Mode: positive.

Scan(spectrum_id=1, parent_mz=191.1432, charge="1+", msms=[(81.070, 15, "C6H9+"), (91.054, 15, "C7H7+"), (93.070, 16, "C7H9+ (C6H10O lost)"), (107.086, 17, "C8H11+ (C5H8O lost)"), (117.070, 26, "C9H9+ (C4H10O lost)"), (131.086, 51, "C10H11+ (C3H8O lost)"), (145.101, 15, "C11H13+ (C2H6O lost)"), (147.117, 22, "C11H15+ (C2H4O lost)"), (173.133, 66, "C13H17+ (H2O lost)"), (191.143, 100, "C13H19O+ (precursor)")])
Result: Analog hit: b-Caryophyllene oxide | C=C1CCC2OC2(C)CCC2C1CC2(C)C | [M+H]+ | delta -30.0470 | -C2H6. 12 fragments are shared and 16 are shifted. Likely C13H18O, observed as [M+H]+. Treat the relationship as a lead only. Retention 6.3 min.

Scan(spectrum_id=2, parent_mz=352.2482, charge="1+", msms=[(67.055, 42, "C5H7+"), (81.070, 53, "C6H9+"), (93.070, 41, "C7H9+"), (95.086, 40, "C7H11+"), (107.086, 42, "C8H11+"), (135.117, 35, "C10H15+"), (261.222, 35, "C18H29O+ (C2H5NO3 lost)"), (292.227, 38, "C18H30NO2+ (C2H4O2 lost)"), (293.211, 32, "C18H29O3+ (C2H5NO lost)"), (352.251, 100, "C20H34NO4+ (precursor)")])
Result: Composition C20H34NO4+; not identified further. Estimated probability 1.00. Retention 5.9 min.

Scan(spectrum_id=3, parent_mz=557.4564, charge="1+", msms=[(69.070, 9, "C5H9+"), (81.070, 33, "C6H9+"), (93.070, 9, "C7H9+"), (95.086, 36, "C7H11+"), (109.102, 9, "C8H13+"), (119.086, 25, "C9H11+"), (131.086, 21, "C10H11+"), (175.148, 9, "C13H19+"), (521.433, 9), (557.457, 100, "C36H61O4+ (precursor)")])
Result: Best ion formula, uncertain: C36H61O4+. Estimated probability 0.70. Retention 6.4 min.

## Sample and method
Species: Mus musculus
Mass spectrometer: Q Exactive
Study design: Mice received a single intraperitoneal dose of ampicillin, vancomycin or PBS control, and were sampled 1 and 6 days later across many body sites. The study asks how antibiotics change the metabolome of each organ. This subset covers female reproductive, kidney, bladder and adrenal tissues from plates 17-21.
Material: kidney
Sex: female
Extract: methanol-water (1:1)
Method: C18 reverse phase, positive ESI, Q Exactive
Study: ABX 3D Mouse Plates 17-21
